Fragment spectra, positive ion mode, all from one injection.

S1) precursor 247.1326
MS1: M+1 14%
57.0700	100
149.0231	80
Ion formula C15H19O3+; adduct and structure open. Class: Benzene and substituted derivatives. Retention 8.9 min.
Assigned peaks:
- 149.0231 = C8H5O3+ (loss of C7H14)
- 57.0700 = C4H9+

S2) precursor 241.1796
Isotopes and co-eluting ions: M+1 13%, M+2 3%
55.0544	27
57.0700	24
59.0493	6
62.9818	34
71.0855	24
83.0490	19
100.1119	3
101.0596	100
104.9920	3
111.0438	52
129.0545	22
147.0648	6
Ion formula C14H25O3+; adduct and structure open. Retention 9.8 min.
Assigned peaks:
- 129.0545 = C6H9O3+
- 111.0438 = C6H7O2+
- 101.0596 = C5H9O2+
- 83.0490 = C5H7O+
- 71.0855 = C5H11+
- 59.0493 = C3H7O+
- 57.0700 = C4H9+
- 55.0544 = C4H7+

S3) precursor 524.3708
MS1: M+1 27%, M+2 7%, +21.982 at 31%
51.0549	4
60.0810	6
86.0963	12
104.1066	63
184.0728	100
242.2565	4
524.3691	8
LPC 18:0, C26H54NO7P, [M+H]+; lysophosphatidylcholine by its class-specific fragments. Branching and the place of the chain on the backbone are not determined. Retention 8.3 min.
Assigned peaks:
- 524.3691 = C26H55NO7P+ (precursor)
- 184.0728 = C5H15NO4P+
- 104.1066 = C5H14NO+
- 86.0963 = C5H12N+
- 60.0810 = C3H10N+

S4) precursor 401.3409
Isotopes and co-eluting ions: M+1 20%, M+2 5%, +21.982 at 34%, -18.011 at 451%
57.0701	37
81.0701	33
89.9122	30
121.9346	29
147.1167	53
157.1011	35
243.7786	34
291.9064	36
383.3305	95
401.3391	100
Ion formula C27H45O2+; adduct and structure open. Class: Steroids and steroid derivatives. Retention 9.4 min.
Assigned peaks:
- 401.3391 = C27H45O2+ (precursor)
- 383.3305 = C27H43O+ (loss of H2O)
- 157.1011 = C12H13+
- 147.1167 = C11H15+
- 81.0701 = C6H9+
- 57.0701 = C4H9+

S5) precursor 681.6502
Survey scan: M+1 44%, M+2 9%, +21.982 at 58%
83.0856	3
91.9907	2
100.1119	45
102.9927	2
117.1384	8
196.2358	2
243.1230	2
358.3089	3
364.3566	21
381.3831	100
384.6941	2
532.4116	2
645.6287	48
Likely formula C42H84N2O4 ([M+H]+, ion C42H85N2O4+). Class: Fatty Acyls. Retention 9.5 min.
Candidates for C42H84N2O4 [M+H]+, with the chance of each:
- CCCCCCC(O)CCCCCCCCCCC(=O)NCCCCCCNC(=O)CCCCCCCCCCC(O)CCCCCC, p=30%
- not listed, p=70%
Assigned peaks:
- 645.6287 = C42H81N2O2+ (loss of 2 H2O)
- 381.3831 = C24H49N2O+
- 364.3566 = C24H46NO+
- 117.1384 = C6H17N2+
- 100.1119 = C6H14N+

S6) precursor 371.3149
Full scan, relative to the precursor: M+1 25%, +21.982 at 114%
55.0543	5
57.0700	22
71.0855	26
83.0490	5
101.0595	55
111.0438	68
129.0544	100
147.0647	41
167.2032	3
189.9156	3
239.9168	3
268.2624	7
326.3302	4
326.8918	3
Putatively Di(2-ethylhexyl) adipate (C22H42O4, [M+H]+): CCCCC(CC)COC(=O)CCCCC(=O)OCC(CC)CCCC. Class: Lipids and lipid-like molecules / Fatty Acyls. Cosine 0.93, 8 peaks. Retention 10.0 min.
Assigned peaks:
- 147.0647 = C6H11O4+
- 129.0544 = C6H9O3+
- 111.0438 = C6H7O2+
- 101.0595 = C5H9O2+
- 83.0490 = C5H7O+
- 71.0855 = C5H11+
- 57.0700 = C4H9+ (*CCCC)
- 55.0543 = C4H7+

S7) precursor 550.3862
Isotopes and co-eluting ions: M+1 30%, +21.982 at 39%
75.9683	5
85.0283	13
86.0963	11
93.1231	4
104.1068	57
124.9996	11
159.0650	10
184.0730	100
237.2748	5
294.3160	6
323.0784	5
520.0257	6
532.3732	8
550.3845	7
[M+H]+ of LPC 20:1, C28H56NO7P (rule-based lipid annotation). The chain is known only by its carbons and double bonds. Retention 8.3 min.
Assigned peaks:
- 550.3845 = C28H57NO7P+ (precursor)
- 532.3732 = C28H55NO6P+ (loss of H2O)
- 294.3160 = C20H40N+
- 184.0730 = C5H15NO4P+
- 159.0650 = C7H11O4+
- 124.9996 = C2H6O4P+
- 104.1068 = C5H14NO+
- 86.0963 = C5H12N+
- 85.0283 = C4H5O2+

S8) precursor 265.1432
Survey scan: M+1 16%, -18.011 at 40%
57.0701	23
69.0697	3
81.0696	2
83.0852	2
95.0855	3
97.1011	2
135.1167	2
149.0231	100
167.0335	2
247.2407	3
Ion formula C15H21O4+; adduct and structure open. Class: Benzene and substituted derivatives. Retention 8.6 min.
Assigned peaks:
- 149.0231 = C8H5O3+
- 57.0701 = C4H9+

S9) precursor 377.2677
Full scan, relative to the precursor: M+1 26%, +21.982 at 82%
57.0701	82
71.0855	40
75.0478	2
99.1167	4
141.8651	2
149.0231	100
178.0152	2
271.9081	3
Ion formula C23H37O4+; adduct and structure open. Class: Benzene and substituted derivatives. Retention 9.1 min.
Assigned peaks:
- 149.0231 = C8H5O3+
- 99.1167 = C7H15+
- 71.0855 = C5H11+
- 57.0701 = C4H9+

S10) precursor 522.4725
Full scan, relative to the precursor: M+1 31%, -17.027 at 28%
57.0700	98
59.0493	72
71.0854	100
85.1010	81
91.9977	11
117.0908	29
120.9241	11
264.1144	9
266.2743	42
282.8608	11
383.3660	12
Likely formula C29H60O6 ([M+NH4]+, ion C29H64NO6+). Class: Organooxygen compounds. Retention 10.0 min.
Candidates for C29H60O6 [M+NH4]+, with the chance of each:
- CCCCCCCCCCCCCCOCC(C)OCC(C)OCC(C)OCC(C)OCC(C)O (in silico), p=15%
- not listed, p=85%
Assigned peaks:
- 117.0908 = C6H13O2+
- 85.1010 = C6H13+
- 71.0854 = C5H11+
- 59.0493 = C3H7O+
- 57.0700 = C4H9+

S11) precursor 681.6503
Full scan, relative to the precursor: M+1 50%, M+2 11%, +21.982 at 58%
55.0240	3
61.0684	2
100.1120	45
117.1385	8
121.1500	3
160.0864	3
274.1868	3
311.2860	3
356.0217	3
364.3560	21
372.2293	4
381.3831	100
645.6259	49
Likely formula C42H84N2O4 ([M+H]+, ion C42H85N2O4+). Class: Fatty Acyls. Retention 9.8 min.
Candidates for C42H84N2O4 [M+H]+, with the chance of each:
- CCCCCCC(O)CCCCCCCCCCC(=O)NCCCCCCNC(=O)CCCCCCCCCCC(O)CCCCCC, p=30%
- not listed, p=70%
Assigned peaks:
- 645.6259 = C42H81N2O2+ (loss of 2 H2O)
- 381.3831 = C24H49N2O+
- 364.3560 = C24H46NO+
- 117.1385 = C6H17N2+
- 100.1120 = C6H14N+

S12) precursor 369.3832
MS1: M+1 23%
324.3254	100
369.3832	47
Likely formula C23H48N2O ([M+H]+, ion C23H49N2O+). Retention 9.2 min.
Candidates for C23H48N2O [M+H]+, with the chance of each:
- Stearamidopropyl dimethylamine, CCCCCCCCCCCCCCCCCC(=O)NCCCN(C)C, p=46%
- N-[3-(dimethylamino)propyl]-16-methylheptadecanamide, CC(C)CCCCCCCCCCCCCCC(=O)NCCCN(C)C, p=7%
- not listed, p=47%
Assigned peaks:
- 369.3832 = C23H49N2O+ (precursor)
- 324.3254 = C21H42NO+ (loss of C2H7N)

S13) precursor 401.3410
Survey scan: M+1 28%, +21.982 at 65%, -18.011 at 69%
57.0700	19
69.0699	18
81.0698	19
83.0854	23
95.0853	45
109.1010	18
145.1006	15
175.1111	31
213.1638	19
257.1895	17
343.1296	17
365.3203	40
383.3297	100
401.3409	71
Ion formula C27H45O2+; adduct and structure open. Retention 9.8 min.
Assigned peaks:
- 401.3409 = C27H45O2+ (precursor)
- 383.3297 = C27H43O+ (loss of H2O)
- 365.3203 = C27H41+ (loss of 2 H2O)
- 257.1895 = C18H25O+
- 213.1638 = C16H21+
- 175.1111 = C12H15O+
- 145.1006 = C11H13+
- 109.1010 = C8H13+
- 95.0853 = C7H11+
- 83.0854 = C6H11+
- 81.0698 = C6H9+
- 69.0699 = C5H9+
- 57.0700 = C4H9+

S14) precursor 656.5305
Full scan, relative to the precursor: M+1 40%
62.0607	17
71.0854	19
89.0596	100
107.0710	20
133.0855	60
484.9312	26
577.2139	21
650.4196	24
Likely formula C34H70O10 ([M+NH4]+, ion C34H74NO10+). Class: Organooxygen compounds. Retention 8.7 min.
Candidates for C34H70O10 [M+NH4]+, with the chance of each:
- CCCCCCCCCCCCCCCCOCCOCCOCCOCCOCCOCCOCCOCCOCCO, p=51%
- not listed, p=49%
Assigned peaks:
- 107.0710 = C4H11O3+
- 71.0854 = C5H11+

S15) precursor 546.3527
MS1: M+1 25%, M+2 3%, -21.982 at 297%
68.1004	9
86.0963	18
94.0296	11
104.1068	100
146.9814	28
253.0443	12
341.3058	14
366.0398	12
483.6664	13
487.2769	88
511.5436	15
LPC 18:0, C26H54NO7P, [M+Na]+ (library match). (lysophosphatidylcholine). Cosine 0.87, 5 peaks. Retention 8.3 min.
Assigned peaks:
- 487.2769 = C23H45NaO7P+ (loss of C3H9N)
- 146.9814 = C2H5NaO4P+
- 104.1068 = C5H14NO+
- 86.0963 = C5H12N+

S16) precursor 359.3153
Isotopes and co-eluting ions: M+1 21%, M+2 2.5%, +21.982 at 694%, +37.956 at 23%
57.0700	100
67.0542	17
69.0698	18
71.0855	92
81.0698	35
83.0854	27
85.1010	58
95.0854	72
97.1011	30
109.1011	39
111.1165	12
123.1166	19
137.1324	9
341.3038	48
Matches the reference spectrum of MG 18:0: C21H42O4, ion [M+H]+. Branching and the place of the chain on the backbone are not determined. (monoacylglycerol). Retention 9.3 min.
Assigned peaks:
- 341.3038 = C21H41O3+ (loss of H2O)
- 137.1324 = C10H17+
- 123.1166 = C9H15+
- 111.1165 = C8H15+
- 109.1011 = C8H13+
- 97.1011 = C7H13+
- 95.0854 = C7H11+
- 85.1010 = C6H13+
- 83.0854 = C6H11+
- 81.0698 = C6H9+
- 71.0855 = C5H11+
- 69.0698 = C5H9+
- 67.0542 = C5H7+
- 57.0700 = C4H9+

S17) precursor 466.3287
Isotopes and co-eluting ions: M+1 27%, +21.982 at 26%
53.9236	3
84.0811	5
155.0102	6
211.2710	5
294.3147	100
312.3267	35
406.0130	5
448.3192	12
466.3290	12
Likely formula C23H48NO6P ([M+H]+, ion C23H49NO6P+). Class: Glycerophospholipids. Retention 8.7 min.
Assigned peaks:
- 466.3290 = C23H49NO6P+ (precursor)
- 448.3192 = C23H47NO5P+ (loss of H2O)
- 312.3267 = C20H42NO+
- 294.3147 = C20H40N+
- 155.0102 = C3H8O5P+
- 84.0811 = C5H10N+

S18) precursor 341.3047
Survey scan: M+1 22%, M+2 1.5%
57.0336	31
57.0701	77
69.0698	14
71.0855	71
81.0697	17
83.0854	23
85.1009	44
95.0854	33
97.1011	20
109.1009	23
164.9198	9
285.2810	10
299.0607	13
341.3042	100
Ion formula C21H41O3+; adduct and structure open. Class: Glycerolipids. Possibly an in-source product of S16. Retention 9.4 min.
Assigned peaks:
- 341.3042 = C21H41O3+ (precursor)
- 109.1009 = C8H13+
- 97.1011 = C7H13+
- 95.0854 = C7H11+
- 85.1009 = C6H13+
- 83.0854 = C6H11+
- 81.0697 = C6H9+
- 71.0855 = C5H11+
- 69.0698 = C5H9+
- 57.0701 = C4H9+
- 57.0336 = C3H5O+

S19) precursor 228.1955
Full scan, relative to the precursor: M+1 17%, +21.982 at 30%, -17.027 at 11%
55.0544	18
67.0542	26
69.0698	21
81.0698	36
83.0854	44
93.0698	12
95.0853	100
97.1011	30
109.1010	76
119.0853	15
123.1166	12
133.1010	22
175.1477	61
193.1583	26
Ion formula C13H26NO2+; adduct and structure open. Class: Fatty Acyls. Retention 8.7 min.
Assigned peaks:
- 193.1583 = C13H21O+ (loss of H2O + NH3)
- 175.1477 = C13H19+ (loss of 2 H2O + NH3)
- 133.1010 = C10H13+ (loss of C3H13NO2)
- 123.1166 = C9H15+
- 119.0853 = C9H11+
- 109.1010 = C8H13+
- 97.1011 = C7H13+
- 95.0853 = C7H11+
- 93.0698 = C7H9+
- 83.0854 = C6H11+
- 81.0698 = C6H9+
- 69.0698 = C5H9+
- 67.0542 = C5H7+
- 55.0544 = C4H7+

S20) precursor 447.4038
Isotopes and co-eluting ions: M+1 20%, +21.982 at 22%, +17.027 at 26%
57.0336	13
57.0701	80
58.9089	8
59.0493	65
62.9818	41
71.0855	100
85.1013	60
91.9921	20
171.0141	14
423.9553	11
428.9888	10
Likely formula C26H54O5 ([M+H]+, ion C26H55O5+). Class: Organooxygen compounds. Retention 9.8 min.
Candidates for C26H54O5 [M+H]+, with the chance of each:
- CCCCCCCCCCCCCCOCC(C)OCC(C)OCC(C)OCC(C)O (in silico), p=16%
- 2-[2-[2-(2-octadecoxyethoxy)ethoxy]ethoxy]ethanol, CCCCCCCCCCCCCCCCCCOCCOCCOCCOCCO, p=5%
- not listed, p=79%
Assigned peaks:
- 85.1013 = C6H13+
- 71.0855 = C5H11+
- 59.0493 = C3H7O+
- 57.0701 = C4H9+
- 57.0336 = C3H5O+

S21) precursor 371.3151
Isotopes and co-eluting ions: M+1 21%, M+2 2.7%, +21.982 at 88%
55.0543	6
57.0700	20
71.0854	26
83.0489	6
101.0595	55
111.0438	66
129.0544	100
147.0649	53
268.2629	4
Neutral formula C22H42O4 ([M+H]+); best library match Di(2-ethylhexyl) adipate, SMILES CCCCC(CC)COC(=O)CCCCC(=O)OCC(CC)CCCC. No standard was run, so an isomer is possible. (Fatty Acyls). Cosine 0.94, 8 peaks. Retention 9.9 min.
Assigned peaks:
- 147.0649 = C6H11O4+
- 129.0544 = C6H9O3+
- 111.0438 = C6H7O2+
- 101.0595 = C5H9O2+
- 83.0489 = C5H7O+
- 71.0854 = C5H11+
- 57.0700 = C4H9+ (*CCCC)
- 55.0543 = C4H7+

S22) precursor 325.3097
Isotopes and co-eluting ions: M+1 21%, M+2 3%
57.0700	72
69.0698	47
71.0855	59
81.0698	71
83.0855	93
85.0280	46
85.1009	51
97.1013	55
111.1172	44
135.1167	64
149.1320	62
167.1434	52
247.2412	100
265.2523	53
Ion formula C21H41O2+; adduct and structure open. Class: Fatty Acyls. Retention 8.9 min.
Assigned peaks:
- 265.2523 = C18H33O+ (loss of C3H8O)
- 247.2412 = C18H31+ (loss of C3H10O2)
- 167.1434 = C11H19O+
- 149.1320 = C11H17+
- 135.1167 = C10H15+
- 111.1172 = C8H15+
- 97.1013 = C7H13+
- 85.1009 = C6H13+
- 85.0280 = C4H5O2+
- 83.0855 = C6H11+
- 81.0698 = C6H9+
- 71.0855 = C5H11+
- 69.0698 = C5H9+
- 57.0700 = C4H9+

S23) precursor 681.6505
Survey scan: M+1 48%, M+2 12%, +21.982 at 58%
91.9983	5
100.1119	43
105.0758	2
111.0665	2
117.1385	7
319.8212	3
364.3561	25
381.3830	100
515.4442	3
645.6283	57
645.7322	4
Likely formula C42H84N2O4 ([M+H]+, ion C42H85N2O4+). Class: Fatty Acyls. Retention 9.6 min.
Candidates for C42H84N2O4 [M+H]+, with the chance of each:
- CCCCCCC(O)CCCCCCCCCCC(=O)NCCCCCCNC(=O)CCCCCCCCCCC(O)CCCCCC, p=30%
- not listed, p=70%
Assigned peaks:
- 645.6283 = C42H81N2O2+ (loss of 2 H2O)
- 381.3830 = C24H49N2O+
- 364.3561 = C24H46NO+
- 117.1385 = C6H17N2+
- 100.1119 = C6H14N+
- 91.9983 = CH2NO4+

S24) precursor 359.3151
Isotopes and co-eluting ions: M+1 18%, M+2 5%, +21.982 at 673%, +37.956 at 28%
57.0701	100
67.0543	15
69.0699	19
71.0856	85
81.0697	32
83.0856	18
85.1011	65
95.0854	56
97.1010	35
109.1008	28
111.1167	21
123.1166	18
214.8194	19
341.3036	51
Lipid MG 18:0 (C21H42O4, [M+H]+), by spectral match. Branching and the place of the chain on the backbone are not determined. Class: monoacylglycerol. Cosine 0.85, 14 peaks. Retention 9.4 min.
Assigned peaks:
- 341.3036 = C21H41O3+ (loss of H2O)
- 123.1166 = C9H15+
- 111.1167 = C8H15+
- 109.1008 = C8H13+
- 97.1010 = C7H13+
- 95.0854 = C7H11+
- 85.1011 = C6H13+
- 83.0856 = C6H11+
- 81.0697 = C6H9+
- 71.0856 = C5H11+
- 69.0699 = C5H9+
- 67.0543 = C5H7+
- 57.0701 = C4H9+

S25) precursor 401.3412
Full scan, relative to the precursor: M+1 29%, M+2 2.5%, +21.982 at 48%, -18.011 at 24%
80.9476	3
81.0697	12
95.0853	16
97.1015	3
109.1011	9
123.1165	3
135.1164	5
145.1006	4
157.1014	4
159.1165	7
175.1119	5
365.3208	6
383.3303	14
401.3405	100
Ion formula C27H45O2+; adduct and structure open. Class: Steroids and steroid derivatives. Retention 9.6 min.
Assigned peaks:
- 401.3405 = C27H45O2+ (precursor)
- 383.3303 = C27H43O+ (loss of H2O)
- 365.3208 = C27H41+ (loss of 2 H2O)
- 175.1119 = C12H15O+
- 159.1165 = C12H15+
- 157.1014 = C12H13+
- 145.1006 = C11H13+
- 135.1164 = C10H15+
- 123.1165 = C9H15+
- 109.1011 = C8H13+
- 97.1015 = C7H13+
- 95.0853 = C7H11+
- 81.0697 = C6H9+

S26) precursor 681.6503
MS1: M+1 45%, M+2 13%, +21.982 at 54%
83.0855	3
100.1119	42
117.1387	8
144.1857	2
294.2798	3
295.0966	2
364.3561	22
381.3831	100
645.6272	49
Likely formula C42H84N2O4 ([M+H]+, ion C42H85N2O4+). Class: Fatty Acyls. Retention 9.3 min.
Candidates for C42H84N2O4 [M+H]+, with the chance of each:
- CCCCCCC(O)CCCCCCCCCCC(=O)NCCCCCCNC(=O)CCCCCCCCCCC(O)CCCCCC, p=30%
- not listed, p=70%
Assigned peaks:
- 645.6272 = C42H81N2O2+ (loss of 2 H2O)
- 381.3831 = C24H49N2O+
- 364.3561 = C24H46NO+
- 117.1387 = C6H17N2+
- 100.1119 = C6H14N+

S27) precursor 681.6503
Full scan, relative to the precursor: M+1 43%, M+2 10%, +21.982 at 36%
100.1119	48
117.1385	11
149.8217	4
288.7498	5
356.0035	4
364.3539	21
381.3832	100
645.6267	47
Likely formula C42H84N2O4 ([M+H]+, ion C42H85N2O4+). Class: Fatty Acyls. Retention 9.0 min.
Candidates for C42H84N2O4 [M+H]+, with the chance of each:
- CCCCCCC(O)CCCCCCCCCCC(=O)NCCCCCCNC(=O)CCCCCCCCCCC(O)CCCCCC, p=30%
- not listed, p=70%
Assigned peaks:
- 645.6267 = C42H81N2O2+ (loss of 2 H2O)
- 381.3832 = C24H49N2O+
- 117.1385 = C6H17N2+
- 100.1119 = C6H14N+

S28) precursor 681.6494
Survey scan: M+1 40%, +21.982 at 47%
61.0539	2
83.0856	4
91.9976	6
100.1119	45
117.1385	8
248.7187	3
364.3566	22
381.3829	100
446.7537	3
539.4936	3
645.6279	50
Likely formula C42H84N2O4 ([M+H]+, ion C42H85N2O4+). Class: Fatty Acyls. Retention 9.7 min.
Candidates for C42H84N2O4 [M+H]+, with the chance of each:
- CCCCCCC(O)CCCCCCCCCCC(=O)NCCCCCCNC(=O)CCCCCCCCCCC(O)CCCCCC, p=30%
- not listed, p=70%
Assigned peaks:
- 645.6279 = C42H81N2O2+ (loss of 2 H2O)
- 381.3829 = C24H49N2O+
- 364.3566 = C24H46NO+
- 117.1385 = C6H17N2+
- 100.1119 = C6H14N+
- 91.9976 = CH2NO4+

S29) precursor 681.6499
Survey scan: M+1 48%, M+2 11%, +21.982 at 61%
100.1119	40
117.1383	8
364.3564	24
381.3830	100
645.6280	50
Likely formula C42H84N2O4 ([M+H]+, ion C42H85N2O4+). Class: Fatty Acyls. Retention 9.2 min.
Candidates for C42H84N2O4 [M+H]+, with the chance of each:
- CCCCCCC(O)CCCCCCCCCCC(=O)NCCCCCCNC(=O)CCCCCCCCCCC(O)CCCCCC, p=30%
- not listed, p=70%
Assigned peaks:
- 645.6280 = C42H81N2O2+ (loss of 2 H2O)
- 381.3830 = C24H49N2O+
- 364.3564 = C24H46NO+
- 117.1383 = C6H17N2+
- 100.1119 = C6H14N+

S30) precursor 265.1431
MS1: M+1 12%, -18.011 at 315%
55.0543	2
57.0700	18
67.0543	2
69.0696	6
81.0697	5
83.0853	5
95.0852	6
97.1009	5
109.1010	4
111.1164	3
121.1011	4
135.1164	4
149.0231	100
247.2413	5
Likely formula C15H20O4 ([M+H]+, ion C15H21O4+). Class: Benzene and substituted derivatives. Retention 9.0 min.
Assigned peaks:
- 149.0231 = C8H5O3+
- 135.1164 = C10H15+
- 97.1009 = C7H13+
- 95.0852 = C7H11+
- 83.0853 = C6H11+
- 81.0697 = C6H9+
- 69.0696 = C5H9+
- 57.0700 = C4H9+

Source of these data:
Species: Homo sapiens
Acquired on: Thermo Q Exactive Orbitrap
Strain: A549
Material: lung cancer cells
Treatment: 13C3 serine tracer
Genotype: wild type
Time: 24 hours
Method: reversed phase C18, positive mode
Data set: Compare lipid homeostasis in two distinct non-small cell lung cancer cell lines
